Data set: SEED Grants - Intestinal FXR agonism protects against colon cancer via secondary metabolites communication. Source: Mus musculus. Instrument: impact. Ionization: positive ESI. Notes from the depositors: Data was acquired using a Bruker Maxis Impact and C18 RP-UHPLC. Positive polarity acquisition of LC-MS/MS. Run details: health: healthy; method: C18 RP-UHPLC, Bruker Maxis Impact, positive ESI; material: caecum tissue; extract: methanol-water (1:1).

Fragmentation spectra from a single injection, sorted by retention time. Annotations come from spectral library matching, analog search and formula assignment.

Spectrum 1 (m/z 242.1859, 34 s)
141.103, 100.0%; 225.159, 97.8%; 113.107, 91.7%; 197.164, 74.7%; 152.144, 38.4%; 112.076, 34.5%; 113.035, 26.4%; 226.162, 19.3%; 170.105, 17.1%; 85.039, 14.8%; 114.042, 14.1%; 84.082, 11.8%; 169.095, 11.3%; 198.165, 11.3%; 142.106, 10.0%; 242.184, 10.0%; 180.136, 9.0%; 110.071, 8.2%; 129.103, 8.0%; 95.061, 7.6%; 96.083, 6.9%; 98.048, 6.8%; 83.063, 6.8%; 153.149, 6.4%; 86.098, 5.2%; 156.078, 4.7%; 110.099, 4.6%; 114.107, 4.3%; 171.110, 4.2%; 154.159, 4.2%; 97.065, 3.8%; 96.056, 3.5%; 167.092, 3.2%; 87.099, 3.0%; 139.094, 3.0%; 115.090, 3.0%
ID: C12H24N3O2+; most likely C12H23N3O2 as [M+H]+. No structure assigned. (p = 0.84).
Possible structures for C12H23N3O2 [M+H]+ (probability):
3-(4-aminobutyl)-6-(2-methylpropyl)piperazine-2,5-dione, CC(C)CC1NC(=O)C(CCCCN)NC1=O (0.25)
3-(4-aminobutyl)-6-[(2S)-butan-2-yl]piperazine-2,5-dione, CCC(C)C1NC(=O)C(CCCCN)NC1=O (in silico) (0.06)
none of these (0.69)
Annotated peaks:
242.184: precursor
225.159: C12H21N2O2+ (loss of NH3)
197.164: C11H21N2O+ (loss of CH3NO)
156.078: C6H10N3O2+ (loss of C6H14)
154.159: C10H20N+ (loss of C2H4N2O2)
152.144: C10H18N+ (loss of C2H6N2O2)
141.103: C7H13N2O+
129.103: C6H13N2O+
113.107: C6H13N2+
113.035: C4H5N2O2+
112.076: C6H10NO+
110.071: C5H8N3+
95.061: C5H7N2+
85.039: C3H5N2O+

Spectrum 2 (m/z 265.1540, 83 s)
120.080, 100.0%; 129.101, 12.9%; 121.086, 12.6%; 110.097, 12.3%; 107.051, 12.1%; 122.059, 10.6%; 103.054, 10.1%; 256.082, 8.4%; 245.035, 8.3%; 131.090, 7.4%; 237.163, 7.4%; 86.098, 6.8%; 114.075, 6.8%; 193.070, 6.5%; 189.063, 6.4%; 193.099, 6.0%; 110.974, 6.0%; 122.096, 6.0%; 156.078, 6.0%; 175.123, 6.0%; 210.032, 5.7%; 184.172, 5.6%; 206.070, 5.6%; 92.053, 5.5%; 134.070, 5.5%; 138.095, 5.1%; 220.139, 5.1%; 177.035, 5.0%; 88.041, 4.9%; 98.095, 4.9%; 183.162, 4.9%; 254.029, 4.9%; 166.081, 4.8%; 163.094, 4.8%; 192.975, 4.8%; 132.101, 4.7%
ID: C14H21N2O3+; most likely C14H20N2O3 as [M+H]+. No structure assigned. Class: Carboxylic acids and derivatives. (p = 0.93).
Annotated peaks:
175.123: C11H15N2+ (loss of C3H6O3)
132.101: C6H14NO2+
129.101: C6H13N2O+
122.096: C8H12N+
122.059: C7H8NO+
120.080: C8H10N+
110.097: C7H12N+
103.054: C8H7+

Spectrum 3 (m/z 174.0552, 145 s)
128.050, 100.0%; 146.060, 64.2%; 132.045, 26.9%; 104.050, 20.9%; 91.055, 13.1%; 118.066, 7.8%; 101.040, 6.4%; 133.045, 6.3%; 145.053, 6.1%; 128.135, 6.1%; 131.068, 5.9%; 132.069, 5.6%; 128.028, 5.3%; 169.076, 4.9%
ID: Composition C10H8NO2+; not identified further. Class: Indoles and derivatives. (p = 1.00).
Possible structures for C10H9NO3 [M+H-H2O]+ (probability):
(2-oxo-2,3-dihydro-1H-indol-3-yl)acetic acid, O=C(O)CC1C(O)=Nc2ccccc21 (0.30)
none of these (0.70)
Annotated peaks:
146.060: C9H8NO+ (loss of CO)
132.045: C8H6NO+ (loss of C2H2O)
128.050: C9H6N+ (loss of CH2O2)
118.066: C8H8N+ (loss of C2O2)
104.050: C7H6N+ (loss of C3H2O2)
91.055: C7H7+ (loss of C3HNO2)

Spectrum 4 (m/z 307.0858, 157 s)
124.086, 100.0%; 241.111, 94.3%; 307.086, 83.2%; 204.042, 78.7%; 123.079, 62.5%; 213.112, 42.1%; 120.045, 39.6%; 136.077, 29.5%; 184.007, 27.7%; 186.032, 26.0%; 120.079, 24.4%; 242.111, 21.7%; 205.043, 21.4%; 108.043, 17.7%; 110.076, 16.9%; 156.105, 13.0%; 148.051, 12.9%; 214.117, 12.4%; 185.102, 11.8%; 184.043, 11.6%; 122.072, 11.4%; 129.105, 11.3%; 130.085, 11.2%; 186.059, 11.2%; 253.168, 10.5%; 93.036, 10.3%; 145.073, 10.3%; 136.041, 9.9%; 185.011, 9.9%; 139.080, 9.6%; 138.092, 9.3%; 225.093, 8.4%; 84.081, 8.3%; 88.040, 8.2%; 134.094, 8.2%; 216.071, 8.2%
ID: C13H15N4O3S+; most likely C13H14N4O3S as [M+H]+. No structure assigned. Class: Benzene and substituted derivatives. (p = 0.96).
Possible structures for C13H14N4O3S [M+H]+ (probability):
Cc1cc(C)nc(NS(=O)(=O)c2ccc(NC=O)cc2)n1 (0.45)
formylsulfamethin, Cc1cc(NS(=O)(=O)c2ccc(NC=O)cc2)nc(C)n1 (0.10)
none of these (0.45)
Annotated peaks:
307.086: precursor
213.112: C12H13N4+ (loss of CH2O3S)
204.042: C6H10N3O3S+
186.059: C8H12NO2S+
186.032: C6H8N3O2S+
184.043: C8H10NO2S+
184.007: C7H6NO3S+
148.051: C7H6N3O+
145.073: C4H9N4O2+
138.092: C8H12NO+
136.077: C8H10NO+
124.086: C6H10N3+
120.079: C8H10N+
120.045: C7H6NO+
93.036: C3H9OS+
88.040: C3H6NO2+
84.081: C5H10N+

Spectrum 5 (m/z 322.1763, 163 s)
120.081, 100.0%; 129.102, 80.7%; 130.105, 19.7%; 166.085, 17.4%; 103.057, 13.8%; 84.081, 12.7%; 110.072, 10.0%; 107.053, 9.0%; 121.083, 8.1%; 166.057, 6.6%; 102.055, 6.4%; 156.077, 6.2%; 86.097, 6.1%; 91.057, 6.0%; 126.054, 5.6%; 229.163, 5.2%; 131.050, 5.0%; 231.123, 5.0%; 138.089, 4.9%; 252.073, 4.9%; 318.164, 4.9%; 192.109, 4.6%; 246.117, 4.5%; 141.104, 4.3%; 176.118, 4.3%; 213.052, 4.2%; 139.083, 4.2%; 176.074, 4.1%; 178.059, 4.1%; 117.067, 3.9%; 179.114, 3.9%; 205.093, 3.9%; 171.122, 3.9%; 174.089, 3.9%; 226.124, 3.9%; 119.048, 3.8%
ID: C16H24N3O4+; most likely C16H23N3O4 as [M+H]+. No structure assigned. Class: Carboxylic acids and derivatives. (p = 0.95).
Annotated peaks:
176.118: C10H14N3+
166.085: C9H12NO2+
156.077: C6H10N3O2+
131.050: C9H7O+
129.102: C6H13N2O+
126.054: C6H8NO2+
120.081: C8H10N+
102.055: C4H8NO2+
86.097: C5H12N+
84.081: C5H10N+

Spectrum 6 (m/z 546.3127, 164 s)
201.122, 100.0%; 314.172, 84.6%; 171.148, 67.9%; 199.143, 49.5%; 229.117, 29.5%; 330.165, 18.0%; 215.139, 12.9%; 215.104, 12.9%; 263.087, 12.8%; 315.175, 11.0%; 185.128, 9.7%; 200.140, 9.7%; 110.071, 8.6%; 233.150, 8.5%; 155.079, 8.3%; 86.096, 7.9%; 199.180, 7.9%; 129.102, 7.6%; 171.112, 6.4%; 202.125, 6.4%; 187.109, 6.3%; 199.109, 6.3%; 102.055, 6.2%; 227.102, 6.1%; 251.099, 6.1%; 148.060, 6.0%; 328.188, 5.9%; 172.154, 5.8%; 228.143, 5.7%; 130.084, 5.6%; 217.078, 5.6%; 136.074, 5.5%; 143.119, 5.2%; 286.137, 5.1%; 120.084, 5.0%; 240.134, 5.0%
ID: C24H44N5O9+; most likely C24H43N5O9 as [M+H]+. No structure assigned. Class: Carboxylic acids and derivatives. (p = 0.95).
Possible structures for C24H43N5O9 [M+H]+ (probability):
CCC(C)C(NC(=O)C(CC(=O)O)NC(=O)C(NC(=O)C(N)C(C)C)C(C)C)C(=O)NC(C(=O)O)C(C)O (in silico) (0.08)
CC(C)CC(NC(=O)C(CC(=O)O)NC(=O)C(NC(=O)C(N)C(C)C)C(C)C)C(=O)NC(C(=O)O)C(C)O (in silico) (0.06)
none of these (0.86)
Annotated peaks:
330.165: C14H24N3O6+
328.188: C15H26N3O5+
314.172: C14H24N3O5+
263.087: C9H15N2O7+
251.099: C7H15N4O6+
240.134: C11H18N3O3+
233.150: C10H21N2O4+
229.117: C10H17N2O4+
227.102: C10H15N2O4+
215.139: C10H19N2O3+
215.104: C9H15N2O4+
201.122: C9H17N2O3+
200.140: C9H18N3O2+
199.180: C11H23N2O+
199.143: C10H19N2O2+
199.109: C9H15N2O3+
185.128: C9H17N2O2+
171.148: C9H19N2O+
171.112: C8H15N2O2+
148.060: C5H10NO4+
143.119: C7H15N2O+
136.074: C8H10NO+
129.102: C6H13N2O+
110.071: C5H8N3+
102.055: C4H8NO2+
86.096: C5H12N+

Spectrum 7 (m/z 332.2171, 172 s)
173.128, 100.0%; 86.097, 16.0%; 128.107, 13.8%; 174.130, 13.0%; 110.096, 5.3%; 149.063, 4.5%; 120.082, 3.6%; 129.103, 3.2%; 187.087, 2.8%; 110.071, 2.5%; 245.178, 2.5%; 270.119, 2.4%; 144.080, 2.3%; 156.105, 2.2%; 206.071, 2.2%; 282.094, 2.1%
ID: C15H30N3O5+; most likely C15H29N3O5 as [M+H]+. No structure assigned. Class: Carboxylic acids and derivatives. (p = 0.94).
Annotated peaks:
173.128: C8H17N2O2+
128.107: C7H14NO+
110.096: C7H12N+
86.097: C5H12N+

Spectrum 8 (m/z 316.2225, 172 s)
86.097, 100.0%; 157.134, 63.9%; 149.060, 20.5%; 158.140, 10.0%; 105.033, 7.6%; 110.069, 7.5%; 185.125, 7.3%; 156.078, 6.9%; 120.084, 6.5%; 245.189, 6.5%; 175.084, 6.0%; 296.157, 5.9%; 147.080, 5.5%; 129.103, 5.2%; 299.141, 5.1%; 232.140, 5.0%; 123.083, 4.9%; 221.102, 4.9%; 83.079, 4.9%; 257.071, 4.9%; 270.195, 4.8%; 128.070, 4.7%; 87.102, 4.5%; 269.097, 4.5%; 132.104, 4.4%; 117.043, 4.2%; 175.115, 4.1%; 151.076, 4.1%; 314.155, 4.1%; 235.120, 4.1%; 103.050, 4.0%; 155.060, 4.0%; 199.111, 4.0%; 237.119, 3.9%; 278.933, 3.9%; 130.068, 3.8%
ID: C15H30N3O4+; most likely C15H29N3O4 as [M+H]+. No structure assigned. (p = 0.92).
Annotated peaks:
157.134: C8H17N2O+
155.060: C10H7N2+
151.076: C9H11O2+
149.060: C9H9O2+
147.080: C10H11O+
129.103: C6H13N2O+
128.070: C6H10NO2+
117.043: C7H5N2+
105.033: C7H5O+
103.050: C3H7N2O2+
86.097: C5H12N+

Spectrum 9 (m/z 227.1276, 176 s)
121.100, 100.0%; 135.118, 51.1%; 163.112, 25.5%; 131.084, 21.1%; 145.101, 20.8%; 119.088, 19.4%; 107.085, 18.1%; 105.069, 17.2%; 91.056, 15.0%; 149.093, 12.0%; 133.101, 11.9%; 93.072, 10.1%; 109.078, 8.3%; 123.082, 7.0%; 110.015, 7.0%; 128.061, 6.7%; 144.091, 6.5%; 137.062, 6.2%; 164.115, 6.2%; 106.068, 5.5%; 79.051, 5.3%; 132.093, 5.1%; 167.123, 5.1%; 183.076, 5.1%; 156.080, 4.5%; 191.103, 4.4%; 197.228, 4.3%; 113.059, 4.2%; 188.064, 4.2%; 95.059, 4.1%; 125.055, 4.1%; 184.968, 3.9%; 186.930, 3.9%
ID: C12H19O4+; most likely C12H18O4 as [M+H]+. No structure assigned. (p = 0.91).
Possible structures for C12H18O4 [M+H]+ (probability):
12-hydroxyjasmonic acid, O=C(O)CC1CCC(=O)C1CC=CCCO (0.16)
5-[4-(5-oxooxolan-2-yl)butyl]oxolan-2-one, O=C1CCC(CCCCC2CCC(=O)O2)O1 (0.10)
3-(2-oxo-1-oxaspiro[4.5]decan-4-yl)propanoic acid, O=C(O)CCC1CC(=O)OC12CCCCC2 (0.03)
none of these (0.71)
Annotated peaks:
163.112: C11H15O+ (loss of CH2O2 + H2O)
145.101: C11H13+ (loss of CH6O4)
135.118: C10H15+ (loss of C2H4O4)
133.101: C10H13+ (loss of C2H6O4)
131.084: C10H11+ (loss of C2H8O4)
121.100: C9H13+
113.059: C6H9O2+
107.085: C8H11+
105.069: C8H9+

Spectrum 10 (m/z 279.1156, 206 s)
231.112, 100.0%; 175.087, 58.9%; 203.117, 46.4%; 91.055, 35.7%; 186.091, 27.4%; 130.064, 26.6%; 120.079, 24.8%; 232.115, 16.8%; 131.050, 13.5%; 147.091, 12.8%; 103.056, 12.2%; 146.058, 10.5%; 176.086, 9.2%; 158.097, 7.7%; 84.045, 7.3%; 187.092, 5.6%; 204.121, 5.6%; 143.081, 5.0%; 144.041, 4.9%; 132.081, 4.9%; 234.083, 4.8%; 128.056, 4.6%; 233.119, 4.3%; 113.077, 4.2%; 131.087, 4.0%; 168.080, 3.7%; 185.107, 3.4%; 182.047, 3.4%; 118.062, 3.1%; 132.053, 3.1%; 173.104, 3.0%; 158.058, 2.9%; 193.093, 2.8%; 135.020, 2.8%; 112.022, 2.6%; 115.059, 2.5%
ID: C14H19N2O2S+; most likely C14H18N2O2S as [M+H]+. No structure assigned. Class: Carboxylic acids and derivatives. (p = 0.95).
Possible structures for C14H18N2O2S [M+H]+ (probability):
3-benzyl-6-(2-methylsulfanylethyl)piperazine-2,5-dione, CSCCC1NC(=O)C(Cc2ccccc2)NC1=O (in silico) (0.21)
none of these (0.79)
Annotated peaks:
231.112: C13H15N2O2+ (loss of CH4S)
203.117: C12H15N2O+ (loss of C2H4OS)
186.091: C12H12NO+ (loss of C2H7NOS)
175.087: C10H11N2O+
158.097: C11H12N+
147.091: C9H11N2+
143.081: C6H11N2O2+
132.081: C9H10N+
131.050: C9H7O+
130.064: C9H8N+
120.079: C8H10N+
91.055: C7H7+
84.045: C4H6NO+

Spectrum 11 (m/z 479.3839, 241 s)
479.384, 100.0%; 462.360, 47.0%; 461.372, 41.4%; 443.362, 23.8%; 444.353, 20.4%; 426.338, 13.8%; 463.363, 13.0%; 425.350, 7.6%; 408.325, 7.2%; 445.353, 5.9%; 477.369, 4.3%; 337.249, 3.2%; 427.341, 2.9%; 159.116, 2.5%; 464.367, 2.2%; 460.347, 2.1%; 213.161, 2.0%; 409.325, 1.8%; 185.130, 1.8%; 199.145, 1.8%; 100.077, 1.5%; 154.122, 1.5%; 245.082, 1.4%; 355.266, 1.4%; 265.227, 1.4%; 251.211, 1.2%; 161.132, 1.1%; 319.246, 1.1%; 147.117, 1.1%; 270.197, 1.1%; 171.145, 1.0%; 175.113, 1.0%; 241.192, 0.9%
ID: C28H51N2O4+; most likely C28H50N2O4 as [M+H]+. No structure assigned. Class: Steroids and steroid derivatives. (p = 0.98).
Possible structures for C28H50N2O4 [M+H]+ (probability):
CC(CCC(=O)NCCCCN)C1CCC2C3C(O)C(O)C4CC(O)CCC4(C)C3CCC12C (in silico) (0.18)
none of these (0.82)
Annotated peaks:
479.384: precursor
462.360: C28H48NO4+ (loss of NH3)
461.372: C28H49N2O3+ (loss of H2O)
443.362: C28H47N2O2+ (loss of 2 H2O)
426.338: C28H44NO2+ (loss of 2 H2O + NH3)
425.350: C28H45N2O+ (loss of 3 H2O)
408.325: C28H42NO+ (loss of H9NO3)
337.249: C19H33N2O3+
159.116: C12H15+

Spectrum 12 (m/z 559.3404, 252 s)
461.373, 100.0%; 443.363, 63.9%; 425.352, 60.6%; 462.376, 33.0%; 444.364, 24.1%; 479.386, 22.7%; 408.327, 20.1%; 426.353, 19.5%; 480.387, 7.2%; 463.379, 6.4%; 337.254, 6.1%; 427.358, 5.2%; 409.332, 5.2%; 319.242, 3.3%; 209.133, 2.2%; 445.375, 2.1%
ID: C28H51N2O7S+; most likely C28H50N2O7S as [M+H]+. No structure assigned. Class: Steroids and steroid derivatives. (p = 0.93).
Possible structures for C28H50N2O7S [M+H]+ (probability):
CC(CCC(=O)NCCCCN)C1CCC2C3C(O)CC4CC(OS(=O)(=O)O)CCC4(C)C3CC(O)C12C (in silico) (0.17)
CC(CCC(=O)NCCCCN)C1CCC2C3C(O)CC4CC(O)CCC4(C)C3CC(OS(=O)(=O)O)C12C (in silico) (0.04)
CC(CCC(=O)NCCCCN)C1CCC2C3C(OS(=O)(=O)O)CC4CC(O)CCC4(C)C3CC(O)C12C (in silico) (0.03)
none of these (0.76)
Annotated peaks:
479.386: C28H51N2O4+ (loss of SO3)
461.373: C28H49N2O3+ (loss of H2O4S)
443.363: C25H51N2O2S+
425.352: C25H49N2OS+
408.327: C25H46NOS+

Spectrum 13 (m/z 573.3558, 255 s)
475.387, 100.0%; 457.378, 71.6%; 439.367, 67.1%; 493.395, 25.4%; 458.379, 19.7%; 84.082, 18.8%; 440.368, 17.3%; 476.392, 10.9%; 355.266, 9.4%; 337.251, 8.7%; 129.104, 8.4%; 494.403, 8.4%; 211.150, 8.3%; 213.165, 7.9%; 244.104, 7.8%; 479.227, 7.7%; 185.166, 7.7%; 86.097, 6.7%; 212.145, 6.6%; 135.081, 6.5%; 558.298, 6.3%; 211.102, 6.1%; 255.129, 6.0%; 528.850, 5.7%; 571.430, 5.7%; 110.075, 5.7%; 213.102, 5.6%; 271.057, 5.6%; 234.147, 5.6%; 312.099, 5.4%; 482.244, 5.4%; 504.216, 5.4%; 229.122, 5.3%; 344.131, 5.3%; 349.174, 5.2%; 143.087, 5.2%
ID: C29H53N2O7S+; most likely C29H52N2O7S as [M+H]+. No structure assigned. Class: Steroids and steroid derivatives. (p = 0.91).
Possible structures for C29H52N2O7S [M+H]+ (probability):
CC(CCC(=O)NCCCCCN)C1CCC2C3C(O)CC4CC(OS(=O)(=O)O)CCC4(C)C3CC(O)C12C (in silico) (0.17)
CC(CCC(=O)NCCCCCN)C1CCC2C3C(O)CC4CC(O)CCC4(C)C3CC(OS(=O)(=O)O)C12C (in silico) (0.03)
none of these (0.80)
Annotated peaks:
493.395: C29H53N2O4+ (loss of SO3)
475.387: C29H51N2O3+ (loss of H2O4S)
457.378: C26H53N2O2S+
355.266: C21H39O2S+
337.251: C16H37N2O3S+
234.147: C14H20NO2+
229.122: C15H17O2+
213.165: C13H25S+
213.102: C13H13N2O+
212.145: C12H22NS+
211.150: C13H23S+
185.166: C10H21N2O+
143.087: C8H15S+
135.081: C9H11O+
86.097: C5H12N+

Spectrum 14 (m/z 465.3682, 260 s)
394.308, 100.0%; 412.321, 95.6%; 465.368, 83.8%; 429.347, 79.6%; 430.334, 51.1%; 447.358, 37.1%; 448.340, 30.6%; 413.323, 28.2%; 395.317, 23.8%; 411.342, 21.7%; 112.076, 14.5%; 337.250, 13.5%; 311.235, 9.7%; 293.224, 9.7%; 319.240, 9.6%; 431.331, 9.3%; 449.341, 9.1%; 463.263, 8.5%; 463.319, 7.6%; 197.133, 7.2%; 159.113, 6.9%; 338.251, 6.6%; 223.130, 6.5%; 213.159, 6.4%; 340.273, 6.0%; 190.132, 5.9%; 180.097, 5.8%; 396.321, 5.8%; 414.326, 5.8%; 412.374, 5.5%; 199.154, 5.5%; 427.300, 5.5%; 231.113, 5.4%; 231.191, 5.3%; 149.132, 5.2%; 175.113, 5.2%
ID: Composition C27H49N2O4+; not identified further. Class: Steroids and steroid derivatives. (p = 1.00).
Annotated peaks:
465.368: precursor
448.340: C27H46NO4+ (loss of NH3)
447.358: C27H47N2O3+ (loss of H2O)
429.347: C27H45N2O2+ (loss of 2 H2O)
412.321: C27H42NO2+ (loss of 2 H2O + NH3)
394.308: C27H40NO+ (loss of H9NO3)
319.240: C24H31+
293.224: C17H29N2O2+
231.113: C13H15N2O2+
213.159: C11H21N2O2+
197.133: C15H17+
159.113: C7H15N2O2+
149.132: C11H17+
112.076: C6H10NO+

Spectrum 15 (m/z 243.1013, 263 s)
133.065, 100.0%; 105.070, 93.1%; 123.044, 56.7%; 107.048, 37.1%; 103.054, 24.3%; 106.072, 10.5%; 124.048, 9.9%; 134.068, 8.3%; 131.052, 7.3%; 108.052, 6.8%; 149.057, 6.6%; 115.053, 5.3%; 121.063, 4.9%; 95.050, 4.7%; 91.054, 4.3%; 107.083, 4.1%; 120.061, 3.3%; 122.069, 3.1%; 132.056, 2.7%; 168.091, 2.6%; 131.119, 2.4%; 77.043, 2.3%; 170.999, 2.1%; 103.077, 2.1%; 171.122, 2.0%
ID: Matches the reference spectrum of Equol. Formula C15H14O3, ion [M+H]+, structure Oc1ccc(C2COc3cc(O)ccc3C2)cc1. Belongs to Phenylpropanoids and polyketides / Isoflavonoids.
Annotated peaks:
133.065: C9H9O+
123.044: C7H7O2+
121.063: C8H9O+
115.053: C9H7+
107.048: C7H7O+ hydroxybenzyl
105.070: C8H9+
103.054: C8H7+
91.054: C7H7+ benzyl/tropylium

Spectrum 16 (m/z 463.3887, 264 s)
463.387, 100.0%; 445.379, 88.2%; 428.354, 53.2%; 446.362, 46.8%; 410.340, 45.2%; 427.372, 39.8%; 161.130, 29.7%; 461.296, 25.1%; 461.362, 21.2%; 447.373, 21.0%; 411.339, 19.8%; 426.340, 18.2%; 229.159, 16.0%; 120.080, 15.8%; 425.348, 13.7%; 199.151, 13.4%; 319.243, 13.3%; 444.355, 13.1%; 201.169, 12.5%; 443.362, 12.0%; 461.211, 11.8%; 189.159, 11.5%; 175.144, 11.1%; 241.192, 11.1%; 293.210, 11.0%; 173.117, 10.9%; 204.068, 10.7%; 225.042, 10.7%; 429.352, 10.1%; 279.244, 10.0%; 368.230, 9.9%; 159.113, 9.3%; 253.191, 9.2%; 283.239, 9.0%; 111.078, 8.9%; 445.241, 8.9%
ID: Composition C28H51N2O3+; not identified further. (p = 0.98).
Annotated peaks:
463.387: precursor
446.362: C28H48NO3+ (loss of NH3)
445.379: C28H49N2O2+ (loss of H2O)
428.354: C28H46NO2+ (loss of H2O + NH3)
411.339: C27H43N2O+ (loss of CH8O2)
410.340: C28H44NO+ (loss of 2 H2O + NH3)
293.210: C18H29O3+
283.239: C16H31N2O2+
279.244: C17H31N2O+
253.191: C14H25N2O2+
241.192: C13H25N2O2+
229.159: C16H21O+
189.159: C9H21N2O2+
175.144: C8H19N2O2+
173.117: C9H17O3+
159.113: C7H15N2O2+
120.080: C8H10N+

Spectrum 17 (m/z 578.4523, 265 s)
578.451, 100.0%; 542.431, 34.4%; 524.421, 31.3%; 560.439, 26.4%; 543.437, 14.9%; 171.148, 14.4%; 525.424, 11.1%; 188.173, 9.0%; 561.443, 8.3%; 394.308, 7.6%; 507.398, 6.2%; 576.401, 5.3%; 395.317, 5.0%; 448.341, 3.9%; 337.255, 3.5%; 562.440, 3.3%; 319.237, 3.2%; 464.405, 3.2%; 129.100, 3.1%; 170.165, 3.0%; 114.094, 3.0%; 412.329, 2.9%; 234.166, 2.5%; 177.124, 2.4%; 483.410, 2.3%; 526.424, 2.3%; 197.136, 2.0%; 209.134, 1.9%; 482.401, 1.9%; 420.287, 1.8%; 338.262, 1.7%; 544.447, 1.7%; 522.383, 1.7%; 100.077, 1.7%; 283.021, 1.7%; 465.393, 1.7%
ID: C33H60N3O5+; most likely C33H59N3O5 as [M+H]+. No structure assigned. Class: Steroids and steroid derivatives. (p = 0.93).
Possible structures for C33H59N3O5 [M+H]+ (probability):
CC(=O)NCCCCNCCCNC(=O)CCC(C)C1CCC2C3C(O)C(O)C4CC(O)CCC4(C)C3CCC12C (0.19)
N-acetyl-spermidine-CA, CC(=O)NCCCCNCCCNC(=O)CCC(C)C1CCC2C3C(O)CC4CC(O)CCC4(C)C3CC(O)C12C (0.18)
CC(=O)NCCCNCCCCNC(=O)CCC(C)C1CCC2C3C(O)CC4CC(O)CCC4(C)C3CC(O)C12C (in silico) (0.13)
none of these (0.50)
Annotated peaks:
578.451: precursor
560.439: C33H58N3O4+ (loss of H2O)
542.431: C33H56N3O3+ (loss of 2 H2O)
524.421: C33H54N3O2+ (loss of 3 H2O)
507.398: C33H51N2O2+ (loss of H9NO3)
482.401: C32H52NO2+ (loss of CH8N2O3)
465.393: C29H53O4+
448.341: C27H46NO4+
420.287: C23H38N3O4+
395.317: C24H43O4+
394.308: C22H40N3O3+
338.262: C15H36N3O5+
319.237: C19H31N2O2+
177.124: C7H17N2O3+
171.148: C9H19N2O+
170.165: C9H20N3+
100.077: C5H10NO+

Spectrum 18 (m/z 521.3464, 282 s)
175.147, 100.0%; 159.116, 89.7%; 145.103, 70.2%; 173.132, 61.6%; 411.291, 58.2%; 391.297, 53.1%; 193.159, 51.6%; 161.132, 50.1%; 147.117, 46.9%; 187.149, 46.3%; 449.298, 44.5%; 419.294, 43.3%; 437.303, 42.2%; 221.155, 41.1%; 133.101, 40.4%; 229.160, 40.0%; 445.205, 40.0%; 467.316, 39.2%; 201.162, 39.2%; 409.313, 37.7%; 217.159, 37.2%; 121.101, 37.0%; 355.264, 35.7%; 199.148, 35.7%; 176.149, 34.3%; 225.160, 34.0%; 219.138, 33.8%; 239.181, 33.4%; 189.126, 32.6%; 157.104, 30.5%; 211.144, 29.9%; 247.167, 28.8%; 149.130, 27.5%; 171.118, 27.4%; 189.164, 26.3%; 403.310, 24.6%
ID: C30H49O7+; most likely C30H48O7 as [M+H]+. No structure assigned. (p = 0.92).
Annotated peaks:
467.316: C30H43O4+ (loss of 3 H2O)
437.303: C29H41O3+ (loss of CH8O4)
419.294: C29H39O2+
411.291: C27H39O3+
391.297: C28H39O+
355.264: C24H35O2+
247.167: C16H23O2+
229.160: C16H21O+
221.155: C14H21O2+
219.138: C14H19O2+
217.159: C15H21O+
201.162: C15H21+
199.148: C15H19+
193.159: C13H21O+
189.164: C14H21+
189.126: C13H17O+
187.149: C14H19+
175.147: C13H19+
173.132: C13H17+
171.118: C13H15+
161.132: C12H17+
159.116: C12H15+
147.117: C11H15+
133.101: C10H13+
121.101: C9H13+
